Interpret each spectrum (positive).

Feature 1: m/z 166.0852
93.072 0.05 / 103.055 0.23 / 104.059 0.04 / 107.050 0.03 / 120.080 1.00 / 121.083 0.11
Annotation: Best structure, with high confidence: Phenylalanine, NC(Cc1ccccc1)C(=O)O (C9H11NO2, [M+H]+). Likely class: Carboxylic acids and derivatives. Estimated probability 0.94. It comes off at 0.6 min.
Annotated peaks: 103.055 C8H7+ | 120.080 C8H10N+ phenylalanine immonium
Ranked candidates for C9H11NO2 [M+H]+: Phenylalanine, NC(Cc1ccccc1)C(=O)O: 0.94 | none of these: 0.06

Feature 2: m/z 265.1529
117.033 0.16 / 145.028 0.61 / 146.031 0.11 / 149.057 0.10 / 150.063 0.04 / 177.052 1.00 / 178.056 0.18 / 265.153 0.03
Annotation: C14H20N2O3, seen as [M+H]+. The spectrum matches Feruloylputrescine, COc1cc(C=CC(=O)NCCCCN)ccc1O (MSI level 2). It comes off at 1.2 min.
Annotated peaks: 117.033 C8H5O+ | 145.028 C9H5O2+ | 177.052 C10H9O3+ feruloyl acylium | 265.153 C14H21N2O3+ precursor

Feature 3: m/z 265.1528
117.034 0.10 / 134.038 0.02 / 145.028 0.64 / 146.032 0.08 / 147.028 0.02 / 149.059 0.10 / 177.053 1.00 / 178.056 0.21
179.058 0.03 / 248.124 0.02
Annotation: Putatively Feruloylputrescine (C14H20N2O3, [M+H]+): COc1cc(C=CC(=O)NCCCCN)ccc1O. It comes off at 1.2 min.
Annotated peaks: 117.034 C8H5O+ | 145.028 C9H5O2+ | 149.059 C9H9O2+ (piece *C=Cc1ccc(O)c(OC)c1) | 177.053 C10H9O3+ feruloyl acylium

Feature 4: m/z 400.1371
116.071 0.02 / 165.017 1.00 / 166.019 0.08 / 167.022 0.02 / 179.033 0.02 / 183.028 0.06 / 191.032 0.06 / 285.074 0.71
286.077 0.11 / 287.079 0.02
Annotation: Composition C21H22NO7+; not identified further. Estimated probability 0.96. It comes off at 3.0 min.
Annotated peaks: 165.017 C8H5O4+ | 183.028 C8H7O5+ | 191.032 C10H7O4+ | 285.074 C16H13O5+

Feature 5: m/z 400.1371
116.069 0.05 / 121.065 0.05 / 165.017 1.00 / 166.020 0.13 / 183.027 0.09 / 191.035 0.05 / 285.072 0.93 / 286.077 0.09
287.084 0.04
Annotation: Composition C21H22NO7+; not identified further. Estimated probability 0.96. It comes off at 3.0 min.
Annotated peaks: 116.069 C5H10NO2+ | 121.065 C8H9O+ | 165.017 C8H5O4+ | 183.027 C8H7O5+ | 285.072 C16H13O5+

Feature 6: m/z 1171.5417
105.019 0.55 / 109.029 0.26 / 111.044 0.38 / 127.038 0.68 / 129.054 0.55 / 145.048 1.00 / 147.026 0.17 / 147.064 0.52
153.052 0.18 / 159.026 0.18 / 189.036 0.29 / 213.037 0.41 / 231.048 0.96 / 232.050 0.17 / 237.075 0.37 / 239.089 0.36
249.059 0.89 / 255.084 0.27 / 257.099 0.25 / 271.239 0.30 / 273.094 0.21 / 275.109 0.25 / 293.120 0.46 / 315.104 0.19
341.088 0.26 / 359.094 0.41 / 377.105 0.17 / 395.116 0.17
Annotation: Composition C53H87O28+; not identified further. Estimated probability 0.91. It comes off at 3.9 min.
Annotated peaks: 105.019 C3H5O4+ | 109.029 C6H5O2+ | 111.044 C6H7O2+ | 127.038 C6H7O3+ | 129.054 C6H9O3+ | 145.048 C6H9O4+ | 147.064 C6H11O4+ | 213.037 C9H9O6+ | 231.048 C9H11O7+ | 237.075 C12H13O5+ | 239.089 C12H15O5+ | 249.059 C9H13O8+ | 255.084 C12H15O6+ | 257.099 C12H17O6+ | 271.239 C20H31+ | 273.094 C12H17O7+ | 275.109 C12H19O7+ | 293.120 C12H21O8+ | 315.104 C14H19O8+ | 341.088 C15H17O9+ | 359.094 C15H19O10+ | 377.105 C15H21O11+ | 395.116 C15H23O12+

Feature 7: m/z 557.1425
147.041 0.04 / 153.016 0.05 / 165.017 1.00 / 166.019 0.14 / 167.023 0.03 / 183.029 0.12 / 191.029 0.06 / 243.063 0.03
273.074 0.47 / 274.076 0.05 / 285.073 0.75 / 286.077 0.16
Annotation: Composition C31H25O10+; not identified further. Estimated probability 0.95. It comes off at 5.5 min.
Annotated peaks: 153.016 C7H5O4+ | 165.017 C8H5O4+ | 183.029 C8H7O5+ | 273.074 C15H13O5+ | 285.073 C16H13O5+

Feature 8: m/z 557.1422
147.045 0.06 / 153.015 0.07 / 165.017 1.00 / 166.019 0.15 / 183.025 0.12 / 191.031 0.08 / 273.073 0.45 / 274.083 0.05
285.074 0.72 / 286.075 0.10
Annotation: Composition C31H25O10+; not identified further. Estimated probability 0.95. It comes off at 5.5 min.
Annotated peaks: 165.017 C8H5O4+ | 273.073 C15H13O5+ | 285.074 C16H13O5+

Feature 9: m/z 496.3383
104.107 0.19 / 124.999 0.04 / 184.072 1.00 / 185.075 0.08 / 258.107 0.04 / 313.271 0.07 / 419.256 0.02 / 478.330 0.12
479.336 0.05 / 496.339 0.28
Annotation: LPC 16:0, C24H50NO7P, [M+H]+; lysophosphatidylcholine by its class-specific fragments. It comes off at 5.8 min.
Annotated peaks: 104.107 C5H14NO+ | 184.072 C5H15NO4P+ | 313.271 C19H37O3+ | 478.330 C24H49NO6P+ | 496.339 C24H51NO7P+ precursor

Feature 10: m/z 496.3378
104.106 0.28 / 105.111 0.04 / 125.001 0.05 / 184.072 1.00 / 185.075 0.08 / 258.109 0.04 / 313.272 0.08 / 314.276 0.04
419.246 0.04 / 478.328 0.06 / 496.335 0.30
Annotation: [M+H]+ of LPC 16:0, C24H50NO7P (rule-based lipid annotation). The spectrum gives chain length, not branching or attachment site. It comes off at 5.8 min.
Annotated peaks: 104.106 C5H14NO+ | 184.072 C5H15NO4P+ | 313.272 C19H37O3+ | 478.328 C24H49NO6P+ | 496.335 C24H51NO7P+ precursor

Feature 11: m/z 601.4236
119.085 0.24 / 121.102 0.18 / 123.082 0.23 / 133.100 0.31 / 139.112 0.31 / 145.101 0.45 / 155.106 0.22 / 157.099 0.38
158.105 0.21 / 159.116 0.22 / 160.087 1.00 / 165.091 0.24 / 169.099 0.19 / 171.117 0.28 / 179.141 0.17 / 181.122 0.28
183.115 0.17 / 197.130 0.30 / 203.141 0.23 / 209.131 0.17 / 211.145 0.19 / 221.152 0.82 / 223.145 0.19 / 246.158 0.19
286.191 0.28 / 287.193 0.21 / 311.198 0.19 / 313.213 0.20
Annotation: Composition C40H57O4+; not identified further. Estimated probability 1.00. It comes off at 8.2 min.
Annotated peaks: 119.085 C9H11+ | 133.100 C10H13+ | 139.112 C9H15O+ | 145.101 C11H13+ | 155.106 C9H15O2+ | 157.099 C12H13+ | 159.116 C12H15+ | 165.091 C10H13O2+ | 169.099 C13H13+ | 171.117 C13H15+ | 179.141 C12H19O+ | 181.122 C11H17O2+ | 183.115 C14H15+ | 203.141 C14H19O+ | 209.131 C16H17+ | 221.152 C14H21O2+ | 223.145 C17H19+ | 311.198 C21H27O2+ | 313.213 C21H29O2+

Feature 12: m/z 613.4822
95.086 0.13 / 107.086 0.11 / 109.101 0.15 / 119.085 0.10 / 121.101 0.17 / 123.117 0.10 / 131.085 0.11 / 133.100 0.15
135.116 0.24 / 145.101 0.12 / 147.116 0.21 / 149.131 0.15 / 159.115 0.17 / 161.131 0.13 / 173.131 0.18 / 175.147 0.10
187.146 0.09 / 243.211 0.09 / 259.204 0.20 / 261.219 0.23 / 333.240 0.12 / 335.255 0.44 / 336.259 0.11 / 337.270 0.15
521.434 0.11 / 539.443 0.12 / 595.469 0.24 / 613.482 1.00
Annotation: C39H65O5+; most likely C39H64O5 as [M+H]+. No structure assigned. Estimated probability 0.93. It comes off at 8.3 min.
Annotated peaks: 95.086 C7H11+ | 107.086 C8H11+ | 109.101 C8H13+ | 119.085 C9H11+ | 121.101 C9H13+ | 123.117 C9H15+ | 131.085 C10H11+ | 133.100 C10H13+ | 135.116 C10H15+ | 145.101 C11H13+ | 147.116 C11H15+ | 149.131 C11H17+ | 159.115 C12H15+ | 161.131 C12H17+ | 173.131 C13H17+ | 175.147 C13H19+ | 187.146 C14H19+ | 243.211 C18H27+ | 259.204 C18H27O+ | 261.219 C18H29O+ | 333.240 C21H33O3+ | 335.255 C21H35O3+ | 337.270 C21H37O3+ | 521.434 C36H57O2+ | 539.443 C36H59O3+ | 595.469 C39H63O4+ | 613.482 C39H65O5+ precursor

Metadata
Organism: Capsicum annuum
Instrument: maXis
Sample metadata: method: maXis QTOF, C18, positive mode; material: fruit
Title: 3D Nightshade MaXis
Repository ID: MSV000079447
